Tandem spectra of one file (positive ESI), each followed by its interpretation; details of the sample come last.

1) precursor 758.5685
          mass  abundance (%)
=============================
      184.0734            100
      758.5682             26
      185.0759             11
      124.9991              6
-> Lipid PC 34:2 (C42H80NO8P, [M+H]+); chains and positions are not fixed. Eluted at 682 s.

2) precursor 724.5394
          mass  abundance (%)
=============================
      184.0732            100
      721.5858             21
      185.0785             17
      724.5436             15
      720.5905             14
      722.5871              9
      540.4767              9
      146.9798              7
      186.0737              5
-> Not annotated. Eluted at 685 s.

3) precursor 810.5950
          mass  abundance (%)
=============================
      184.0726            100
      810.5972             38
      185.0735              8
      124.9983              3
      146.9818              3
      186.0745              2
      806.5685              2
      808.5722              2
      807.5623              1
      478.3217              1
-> C46H85NO8P+; most likely C46H84NO8P as [M+H]+. No structure assigned. Class: Glycerophospholipids. Eluted at 687 s.

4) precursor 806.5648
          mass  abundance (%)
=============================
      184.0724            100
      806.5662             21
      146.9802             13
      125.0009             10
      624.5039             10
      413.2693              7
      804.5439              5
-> C46H81NO8P+; most likely C46H80NO8P as [M+H]+. No structure assigned. Class: Glycerophospholipids. Eluted at 691 s.

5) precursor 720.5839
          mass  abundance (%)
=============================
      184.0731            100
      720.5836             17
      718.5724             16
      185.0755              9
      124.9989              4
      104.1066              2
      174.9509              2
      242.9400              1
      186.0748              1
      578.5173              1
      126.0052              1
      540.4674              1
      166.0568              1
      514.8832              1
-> Lipid PC O-32:0 (C40H82NO7P, [M+H]+); chains and positions are not fixed. Eluted at 691 s.

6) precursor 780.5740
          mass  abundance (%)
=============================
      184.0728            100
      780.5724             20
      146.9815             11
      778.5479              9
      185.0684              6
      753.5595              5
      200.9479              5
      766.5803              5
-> Unassigned. Eluted at 692 s.

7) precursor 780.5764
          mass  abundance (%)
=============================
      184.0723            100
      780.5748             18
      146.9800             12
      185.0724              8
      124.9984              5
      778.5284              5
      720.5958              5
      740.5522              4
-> No confident match or formula. Eluted at 693 s.

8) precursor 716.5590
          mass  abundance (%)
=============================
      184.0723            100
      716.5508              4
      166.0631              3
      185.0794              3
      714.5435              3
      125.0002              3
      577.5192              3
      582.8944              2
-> ether phosphatidylcholine; PC O-32:2; C40H78NO7P; [M+H]+. Eluted at 695 s.

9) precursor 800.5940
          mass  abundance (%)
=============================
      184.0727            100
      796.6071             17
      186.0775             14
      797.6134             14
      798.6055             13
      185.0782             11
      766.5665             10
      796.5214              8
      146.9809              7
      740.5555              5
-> No confident match or formula. Eluted at 695 s.

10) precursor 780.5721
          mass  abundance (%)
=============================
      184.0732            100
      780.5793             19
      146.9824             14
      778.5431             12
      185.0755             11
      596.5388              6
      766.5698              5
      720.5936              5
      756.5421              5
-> Unassigned. Eluted at 696 s.

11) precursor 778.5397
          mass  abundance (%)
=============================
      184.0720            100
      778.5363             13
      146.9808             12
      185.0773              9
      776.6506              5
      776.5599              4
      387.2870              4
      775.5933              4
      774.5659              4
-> C44H77NO8P+; most likely C44H76NO8P as [M+H]+. No structure assigned. Eluted at 700 s.

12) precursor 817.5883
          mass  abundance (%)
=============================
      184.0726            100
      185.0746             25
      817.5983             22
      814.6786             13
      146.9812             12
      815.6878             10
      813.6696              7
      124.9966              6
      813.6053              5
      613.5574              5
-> Not annotated. Eluted at 701 s.

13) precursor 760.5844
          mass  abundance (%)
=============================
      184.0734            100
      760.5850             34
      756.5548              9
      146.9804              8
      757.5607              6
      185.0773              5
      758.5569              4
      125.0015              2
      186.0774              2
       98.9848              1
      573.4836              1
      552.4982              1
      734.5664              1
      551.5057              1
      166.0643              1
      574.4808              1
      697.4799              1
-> C42H83NO8P+; most likely C42H82NO8P as [M+H]+. No structure assigned. Class: Glycerophospholipids. Eluted at 704 s.

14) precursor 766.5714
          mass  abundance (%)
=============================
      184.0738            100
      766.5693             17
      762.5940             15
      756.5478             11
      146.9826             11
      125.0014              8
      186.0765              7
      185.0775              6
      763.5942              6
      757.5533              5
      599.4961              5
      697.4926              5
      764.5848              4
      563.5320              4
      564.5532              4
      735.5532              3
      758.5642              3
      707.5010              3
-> The ion is C44H81NO7P+. Class: Glycerophospholipids. Eluted at 706 s.

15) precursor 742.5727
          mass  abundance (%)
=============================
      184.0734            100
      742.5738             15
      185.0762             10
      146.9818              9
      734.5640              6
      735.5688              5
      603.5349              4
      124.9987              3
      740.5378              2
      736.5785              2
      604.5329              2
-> The ion is C40H82NNaO7P+. This ion alone may not settle the call. Eluted at 707 s.

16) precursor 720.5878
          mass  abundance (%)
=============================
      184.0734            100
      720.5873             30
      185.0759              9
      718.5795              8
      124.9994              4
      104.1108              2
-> Lipid: PC O-32:0 (C40H82NO7P, [M+H]+). Eluted at 708 s.

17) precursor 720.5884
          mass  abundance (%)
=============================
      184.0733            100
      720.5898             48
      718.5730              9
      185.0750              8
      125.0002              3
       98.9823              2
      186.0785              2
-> ether phosphatidylcholine; PC O-32:0; C40H82NO7P; [M+H]+. Eluted at 709 s.

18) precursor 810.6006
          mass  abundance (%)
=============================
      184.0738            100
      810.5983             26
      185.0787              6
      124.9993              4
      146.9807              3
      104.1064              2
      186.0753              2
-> C46H85NO8P+; most likely C46H84NO8P as [M+H]+. No structure assigned. Eluted at 721 s.

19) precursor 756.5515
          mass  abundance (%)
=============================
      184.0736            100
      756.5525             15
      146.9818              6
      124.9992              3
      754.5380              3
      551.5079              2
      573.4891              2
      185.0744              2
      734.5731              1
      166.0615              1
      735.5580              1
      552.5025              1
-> C42H79NO8P+; most likely C42H78NO8P as [M+H]+. No structure assigned. Class: Glycerophospholipids. Eluted at 729 s.

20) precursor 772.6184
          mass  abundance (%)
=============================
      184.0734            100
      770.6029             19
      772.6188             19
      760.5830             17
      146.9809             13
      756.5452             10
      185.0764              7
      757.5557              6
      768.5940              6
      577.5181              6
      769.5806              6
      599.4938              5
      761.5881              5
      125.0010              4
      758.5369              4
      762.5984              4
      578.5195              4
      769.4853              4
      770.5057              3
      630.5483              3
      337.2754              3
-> No annotation. Eluted at 730 s.

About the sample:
Source: Homo sapiens
Instrument: maXis
Material: lung tissue
Clinical group: cystic fibrosis
Extract: ethyl acetate:methanol:water 2:2:1
Dataset: Cystic Fibrosis Human lung tissue
Repository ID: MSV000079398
